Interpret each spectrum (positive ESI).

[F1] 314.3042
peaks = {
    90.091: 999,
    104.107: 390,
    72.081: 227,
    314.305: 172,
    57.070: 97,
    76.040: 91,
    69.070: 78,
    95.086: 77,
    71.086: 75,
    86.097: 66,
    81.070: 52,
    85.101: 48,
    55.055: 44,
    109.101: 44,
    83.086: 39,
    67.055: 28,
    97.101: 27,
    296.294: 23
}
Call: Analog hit: Pentadecanoyl Ethanolamide | CCCCCCCCCCCCCCC(=O)NCCO | [M+H]+ | delta +28.0313 | +C2H4. 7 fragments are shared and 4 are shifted. Formula C19H39NO2, [M+H]+. Treat the relationship as a lead only. tR 5.5 min.
Peak assignments: 55.055 C4H7+; 57.070 C4H9+; 67.055 C5H7+; 69.070 C5H9+; 71.086 C5H11+; 81.070 C6H9+; 83.086 C6H11+; 85.101 C6H13+; 90.091 C4H12NO+; 95.086 C7H11+; 97.101 C7H13+; 109.101 C8H13+; 296.294 C19H38NO+ (loss of H2O); 314.305 C19H40NO2+ (precursor)

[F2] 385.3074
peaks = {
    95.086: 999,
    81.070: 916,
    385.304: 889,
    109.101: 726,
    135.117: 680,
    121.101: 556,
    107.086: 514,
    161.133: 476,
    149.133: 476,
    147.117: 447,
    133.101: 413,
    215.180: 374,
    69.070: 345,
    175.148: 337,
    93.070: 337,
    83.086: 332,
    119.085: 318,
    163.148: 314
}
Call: Not annotated. tR 5.5 min.

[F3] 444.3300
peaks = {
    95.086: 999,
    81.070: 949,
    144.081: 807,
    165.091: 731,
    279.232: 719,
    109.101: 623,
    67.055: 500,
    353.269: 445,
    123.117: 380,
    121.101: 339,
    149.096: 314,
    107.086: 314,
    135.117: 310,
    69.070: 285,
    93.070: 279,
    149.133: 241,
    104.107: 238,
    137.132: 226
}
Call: Ion formula C24H46NO6+; adduct and structure open. (p = 0.99). tR 5.5 min.
Peak assignments: 67.055 C5H7+; 69.070 C5H9+; 81.070 C6H9+; 93.070 C7H9+; 95.086 C7H11+; 107.086 C8H11+; 109.101 C8H13+; 123.117 C9H15+; 135.117 C10H15+; 137.132 C10H17+; 149.096 C10H13O+; 149.133 C11H17+; 165.091 C10H13O2+; 279.232 C18H31O2+; 353.269 C21H37O4+ (loss of C3H9NO2)

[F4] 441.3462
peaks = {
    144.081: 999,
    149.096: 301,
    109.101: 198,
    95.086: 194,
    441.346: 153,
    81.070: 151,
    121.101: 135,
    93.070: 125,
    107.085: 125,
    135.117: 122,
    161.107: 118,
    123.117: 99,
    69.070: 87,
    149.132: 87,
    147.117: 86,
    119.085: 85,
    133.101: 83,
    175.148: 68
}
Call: Likely formula C28H44N2O2 ([M+H]+, ion C28H45N2O2+). (p = 0.83). tR 5.6 min.
Peak assignments: 69.070 C5H9+; 81.070 C6H9+; 93.070 C7H9+; 95.086 C7H11+; 107.085 C8H11+; 109.101 C8H13+; 119.085 C9H11+; 123.117 C9H15+; 133.101 C10H13+; 135.117 C10H15+; 144.081 C10H10N+; 147.117 C11H15+; 149.096 C10H13O+; 149.132 C11H17+; 161.107 C10H13N2+; 175.148 C13H19+; 441.346 C28H45N2O2+ (precursor)

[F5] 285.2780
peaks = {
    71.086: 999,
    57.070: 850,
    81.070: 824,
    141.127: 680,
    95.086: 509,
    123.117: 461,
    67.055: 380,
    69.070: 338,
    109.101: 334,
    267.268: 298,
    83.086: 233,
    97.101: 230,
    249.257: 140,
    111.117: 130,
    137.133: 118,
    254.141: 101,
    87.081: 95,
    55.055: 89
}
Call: Likely formula C18H36O2 ([M+H]+, ion C18H37O2+). (p = 0.95). tR 5.6 min.
Peak assignments: 55.055 C4H7+; 57.070 C4H9+; 67.055 C5H7+; 69.070 C5H9+; 71.086 C5H11+; 81.070 C6H9+; 83.086 C6H11+; 87.081 C5H11O+; 95.086 C7H11+; 97.101 C7H13+; 109.101 C8H13+; 111.117 C8H15+; 123.117 C9H15+; 137.133 C10H17+; 141.127 C9H17O+; 249.257 C18H33+ (loss of 2 H2O); 267.268 C18H35O+ (loss of H2O)

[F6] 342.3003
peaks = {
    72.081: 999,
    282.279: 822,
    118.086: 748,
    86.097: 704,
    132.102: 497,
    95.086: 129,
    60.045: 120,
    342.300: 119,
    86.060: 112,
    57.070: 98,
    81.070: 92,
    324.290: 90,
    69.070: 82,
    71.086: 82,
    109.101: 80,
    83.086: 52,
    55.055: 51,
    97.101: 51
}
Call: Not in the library, but it fragments like a known compound (CCCCCCCCCCCCCCCC(=O)NC(CCC)C(=O)O) offset by -14.0157 = -CH2. (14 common, 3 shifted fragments) Formula C20H39NO3, [M+H]+. Treat the relationship as a lead only. tR 5.6 min.
Peak assignments: 55.055 C4H7+; 57.070 C4H9+; 69.070 C5H9+; 71.086 C5H11+; 72.081 C4H10N+; 81.070 C6H9+; 83.086 C6H11+; 86.060 C4H8NO+; 86.097 C5H12N+; 95.086 C7H11+; 97.101 C7H13+; 109.101 C8H13+; 118.086 C5H12NO2+; 132.102 C6H14NO2+; 282.279 C18H36NO+ (loss of C2H4O2); 342.300 C20H40NO3+ (precursor)

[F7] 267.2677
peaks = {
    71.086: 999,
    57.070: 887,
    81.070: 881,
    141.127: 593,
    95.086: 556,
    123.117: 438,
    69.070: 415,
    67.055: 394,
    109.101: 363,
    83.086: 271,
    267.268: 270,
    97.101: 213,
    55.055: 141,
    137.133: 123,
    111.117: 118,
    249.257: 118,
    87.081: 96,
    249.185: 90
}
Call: Ion formula C18H35O+; adduct and structure open. Class: Fatty Acyls. (p = 1.00) Possibly an in-source product of F5. tR 5.6 min.
Peak assignments: 55.055 C4H7+; 57.070 C4H9+; 67.055 C5H7+; 69.070 C5H9+; 71.086 C5H11+; 81.070 C6H9+; 83.086 C6H11+; 87.081 C5H11O+; 95.086 C7H11+; 97.101 C7H13+; 109.101 C8H13+; 111.117 C8H15+; 123.117 C9H15+; 137.133 C10H17+; 141.127 C9H17O+; 249.257 C18H33+ (loss of H2O); 267.268 C18H35O+ (precursor)

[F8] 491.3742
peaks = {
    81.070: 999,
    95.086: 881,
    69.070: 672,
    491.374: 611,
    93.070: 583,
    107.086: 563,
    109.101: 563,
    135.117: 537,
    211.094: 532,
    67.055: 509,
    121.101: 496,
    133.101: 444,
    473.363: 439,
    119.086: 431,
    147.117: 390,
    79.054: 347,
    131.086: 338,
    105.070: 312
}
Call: Ion formula C30H51O5+; adduct and structure open. (p = 1.00). tR 5.6 min.
Peak assignments: 67.055 C5H7+; 69.070 C5H9+; 79.054 C6H7+; 81.070 C6H9+; 93.070 C7H9+; 95.086 C7H11+; 105.070 C8H9+; 107.086 C8H11+; 109.101 C8H13+; 119.086 C9H11+; 131.086 C10H11+; 133.101 C10H13+; 135.117 C10H15+; 147.117 C11H15+; 473.363 C30H49O4+ (loss of H2O); 491.374 C30H51O5+ (precursor)

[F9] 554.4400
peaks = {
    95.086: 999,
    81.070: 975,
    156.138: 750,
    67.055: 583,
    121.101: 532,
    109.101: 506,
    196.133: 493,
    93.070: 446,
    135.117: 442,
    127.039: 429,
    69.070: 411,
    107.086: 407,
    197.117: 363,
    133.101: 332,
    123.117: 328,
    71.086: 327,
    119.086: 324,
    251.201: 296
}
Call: Ion formula C32H60NO6+; adduct and structure open. (p = 0.92). tR 5.6 min.
Peak assignments: 67.055 C5H7+; 69.070 C5H9+; 71.086 C5H11+; 81.070 C6H9+; 93.070 C7H9+; 95.086 C7H11+; 107.086 C8H11+; 109.101 C8H13+; 119.086 C9H11+; 123.117 C9H15+; 127.039 C6H7O3+; 133.101 C10H13+; 135.117 C10H15+; 156.138 C9H18NO+; 196.133 C11H18NO2+; 197.117 C11H17O3+; 251.201 C16H27O2+

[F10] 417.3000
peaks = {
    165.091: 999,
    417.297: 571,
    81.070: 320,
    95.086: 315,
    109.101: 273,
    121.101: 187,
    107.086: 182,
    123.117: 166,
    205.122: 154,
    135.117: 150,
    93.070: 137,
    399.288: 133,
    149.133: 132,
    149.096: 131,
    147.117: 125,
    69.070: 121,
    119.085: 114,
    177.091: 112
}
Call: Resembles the [M+H-H2O]+ spectrum of Lithocholic acid (CC(CCC(=O)O)C1CCC2C3CCC4CC(O)CCC4(C)C3CCC12C, m/z 359.2945); the precursor differs by +C2H2O2. (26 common, 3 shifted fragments) That gives C26H41O4+. Treat the relationship as a lead only. tR 5.6 min.
Peak assignments: 69.070 C5H9+; 81.070 C6H9+; 93.070 C7H9+; 95.086 C7H11+; 107.086 C8H11+; 109.101 C8H13+; 119.085 C9H11+; 123.117 C9H15+; 135.117 C10H15+; 147.117 C11H15+; 149.096 C10H13O+; 149.133 C11H17+; 165.091 C10H13O2+; 177.091 C11H13O2+; 205.122 C13H17O2+; 417.297 C26H41O4+ (precursor)

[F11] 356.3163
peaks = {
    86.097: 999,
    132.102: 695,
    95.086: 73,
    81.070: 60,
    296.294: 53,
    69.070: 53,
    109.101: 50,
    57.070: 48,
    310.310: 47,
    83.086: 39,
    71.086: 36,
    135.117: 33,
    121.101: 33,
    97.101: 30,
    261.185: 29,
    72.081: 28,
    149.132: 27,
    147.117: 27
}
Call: C21H41NO3, [M+H]+, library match (level 2). SMILES CCCCCCCCCCCCCCC(=O)NC(CC(C)C)C(=O)O The spectrum does not place double bonds or branches. tR 5.6 min.
Peak assignments: 57.070 C4H9+; 69.070 C5H9+; 71.086 C5H11+; 72.081 C4H10N+; 81.070 C6H9+; 83.086 C6H11+; 86.097 C5H12N+; 95.086 C7H11+; 97.101 C7H13+; 109.101 C8H13+; 132.102 C6H14NO2+; 135.117 C10H15+; 147.117 C11H15+; 149.132 C11H17+; 296.294 C19H38NO+ (loss of C2H4O2); 310.310 C20H40NO+ (loss of CH2O2)

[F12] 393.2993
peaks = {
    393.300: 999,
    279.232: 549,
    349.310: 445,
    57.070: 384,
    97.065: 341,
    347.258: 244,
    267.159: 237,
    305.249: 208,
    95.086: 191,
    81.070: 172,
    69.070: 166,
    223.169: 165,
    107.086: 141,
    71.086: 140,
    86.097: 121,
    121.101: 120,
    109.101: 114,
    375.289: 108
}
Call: Level 4: C24H41O4+. tR 5.6 min.
Peak assignments: 57.070 C4H9+; 69.070 C5H9+; 71.086 C5H11+; 81.070 C6H9+; 95.086 C7H11+; 97.065 C6H9O+; 107.086 C8H11+; 109.101 C8H13+; 223.169 C14H23O2+; 267.159 C15H23O4+; 279.232 C18H31O2+; 305.249 C20H33O2+ (loss of C4H8O2); 347.258 C22H35O3+ (loss of C2H6O); 349.310 C23H41O2+ (loss of CO2); 375.289 C24H39O3+ (loss of H2O); 393.300 C24H41O4+ (precursor)

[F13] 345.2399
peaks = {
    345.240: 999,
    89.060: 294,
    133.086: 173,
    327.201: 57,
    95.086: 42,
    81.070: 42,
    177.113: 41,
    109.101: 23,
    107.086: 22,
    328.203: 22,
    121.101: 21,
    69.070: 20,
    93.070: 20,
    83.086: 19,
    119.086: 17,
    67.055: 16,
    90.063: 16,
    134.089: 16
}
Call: Tentative composition C20H34NaO3+. Another ion of the same compound would help confirm this. (p = 0.89). tR 5.7 min.
Peak assignments: 67.055 C5H7+; 69.070 C5H9+; 81.070 C6H9+; 83.086 C6H11+; 93.070 C7H9+; 95.086 C7H11+; 107.086 C8H11+; 109.101 C8H13+; 119.086 C9H11+; 345.240 C20H34NaO3+ (precursor)

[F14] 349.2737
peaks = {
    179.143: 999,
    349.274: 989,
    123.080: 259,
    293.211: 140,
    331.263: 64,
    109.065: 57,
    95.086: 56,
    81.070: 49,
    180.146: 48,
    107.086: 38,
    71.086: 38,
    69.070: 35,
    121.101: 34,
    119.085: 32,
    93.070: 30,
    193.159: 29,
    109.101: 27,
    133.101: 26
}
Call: Ion formula C22H37O3+; adduct and structure open. Class: Fatty Acyls. (p = 1.00). tR 5.7 min.
Peak assignments: 81.070 C6H9+; 95.086 C7H11+; 109.065 C7H9O+; 123.080 C8H11O+; 179.143 C12H19O+; 293.211 C18H29O3+ (loss of C4H8); 331.263 C22H35O2+ (loss of H2O); 349.274 C22H37O3+ (precursor)

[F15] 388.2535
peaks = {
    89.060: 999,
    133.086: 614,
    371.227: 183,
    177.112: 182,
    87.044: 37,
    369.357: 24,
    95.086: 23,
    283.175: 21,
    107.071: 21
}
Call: Octaethylene glycol, OCCOCCOCCOCCOCCOCCOCCOCCO or a close isomer (C16H34O9, [M+NH4]+). (p = 0.92). tR 5.7 min.
Peak assignments: 89.060 C4H9O2+; 133.086 C6H13O3+; 177.112 C8H17O4+; 371.227 C16H35O9+ (loss of NH3)
Chance of each structure for C16H34O9 [M+NH4]+: Octaethylene glycol, OCCOCCOCCOCCOCCOCCOCCOCCO (45%); not listed (55%)

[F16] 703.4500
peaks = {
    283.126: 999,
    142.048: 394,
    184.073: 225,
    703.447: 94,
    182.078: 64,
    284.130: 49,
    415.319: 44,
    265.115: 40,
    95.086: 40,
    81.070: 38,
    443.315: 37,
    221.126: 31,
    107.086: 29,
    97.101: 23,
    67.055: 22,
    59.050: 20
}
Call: No annotation. tR 5.7 min.

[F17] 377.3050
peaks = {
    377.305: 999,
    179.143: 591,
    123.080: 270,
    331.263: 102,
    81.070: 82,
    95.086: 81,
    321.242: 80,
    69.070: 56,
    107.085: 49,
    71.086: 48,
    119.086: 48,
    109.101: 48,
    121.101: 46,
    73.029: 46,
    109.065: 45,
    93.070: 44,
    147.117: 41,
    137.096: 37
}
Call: Likely formula C24H40O3 ([M+H]+, ion C24H41O3+). Class: Fatty Acyls. (p = 0.86). tR 5.8 min.
Peak assignments: 69.070 C5H9+; 71.086 C5H11+; 73.029 C3H5O2+; 81.070 C6H9+; 93.070 C7H9+; 95.086 C7H11+; 107.085 C8H11+; 109.065 C7H9O+; 109.101 C8H13+; 119.086 C9H11+; 123.080 C8H11O+; 137.096 C9H13O+; 147.117 C11H15+; 179.143 C12H19O+; 321.242 C20H33O3+ (loss of C4H8); 331.263 C22H35O2+ (loss of C2H6O); 377.305 C24H41O3+ (precursor)
Chance of each structure for C24H40O3 [M+H]+: CCCCCc1oc(C=CCCCCCCCCC(=O)OCC)c(C)c1C (in silico) (16%); not listed (84%)

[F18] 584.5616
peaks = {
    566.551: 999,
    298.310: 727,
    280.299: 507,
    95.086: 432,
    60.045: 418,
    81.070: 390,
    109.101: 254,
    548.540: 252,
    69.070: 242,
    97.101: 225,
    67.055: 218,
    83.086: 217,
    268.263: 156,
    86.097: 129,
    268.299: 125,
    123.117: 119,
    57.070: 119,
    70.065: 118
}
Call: Likely formula C36H73NO4 ([M+H]+, ion C36H74NO4+). (p = 0.98). tR 5.8 min.
Peak assignments: 57.070 C4H9+; 60.045 C2H6NO+; 67.055 C5H7+; 69.070 C5H9+; 70.065 C4H8N+; 81.070 C6H9+; 83.086 C6H11+; 86.097 C5H12N+; 95.086 C7H11+; 97.101 C7H13+; 109.101 C8H13+; 123.117 C9H15+; 268.263 C17H34NO+; 268.299 C18H38N+; 280.299 C19H38N+; 298.310 C19H40NO+; 548.540 C36H70NO2+ (loss of 2 H2O); 566.551 C36H72NO3+ (loss of H2O)

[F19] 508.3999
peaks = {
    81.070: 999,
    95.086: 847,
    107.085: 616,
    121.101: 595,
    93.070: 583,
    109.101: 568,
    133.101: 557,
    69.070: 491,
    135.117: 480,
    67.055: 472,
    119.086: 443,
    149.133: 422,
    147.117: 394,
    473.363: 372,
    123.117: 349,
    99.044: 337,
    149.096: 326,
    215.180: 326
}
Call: Likely formula C30H50O5 ([M+NH4]+, ion C30H54NO5+). (p = 0.91). tR 5.8 min.
Peak assignments: 67.055 C5H7+; 69.070 C5H9+; 81.070 C6H9+; 93.070 C7H9+; 95.086 C7H11+; 99.044 C5H7O2+; 107.085 C8H11+; 109.101 C8H13+; 119.086 C9H11+; 123.117 C9H15+; 133.101 C10H13+; 135.117 C10H15+; 147.117 C11H15+; 149.096 C10H13O+; 149.133 C11H17+; 215.180 C16H23+; 473.363 C30H49O4+ (loss of H2O + NH3)

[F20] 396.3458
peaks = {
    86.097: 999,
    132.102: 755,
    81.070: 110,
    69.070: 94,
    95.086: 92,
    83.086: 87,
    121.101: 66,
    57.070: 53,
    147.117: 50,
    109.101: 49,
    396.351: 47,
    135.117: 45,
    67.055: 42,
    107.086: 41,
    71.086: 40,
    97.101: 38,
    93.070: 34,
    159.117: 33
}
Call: Likely formula C24H45NO3 ([M+H]+, ion C24H46NO3+). (p = 0.94). tR 5.8 min.
Peak assignments: 57.070 C4H9+; 67.055 C5H7+; 69.070 C5H9+; 71.086 C5H11+; 81.070 C6H9+; 83.086 C6H11+; 86.097 C5H12N+; 95.086 C7H11+; 107.086 C8H11+; 109.101 C8H13+; 132.102 C6H14NO2+; 135.117 C10H15+; 147.117 C11H15+; 396.351 C24H46NO3+ (precursor)

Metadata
Source: Homo sapiens
Mass spectrometer: Q Exactive
Material: feces
Method: C18 positive ESI, Q Exactive
Clinical group: healthy
Extract: ethanol-water (9:1)
Dataset: Amerindians UrbanizationGradient
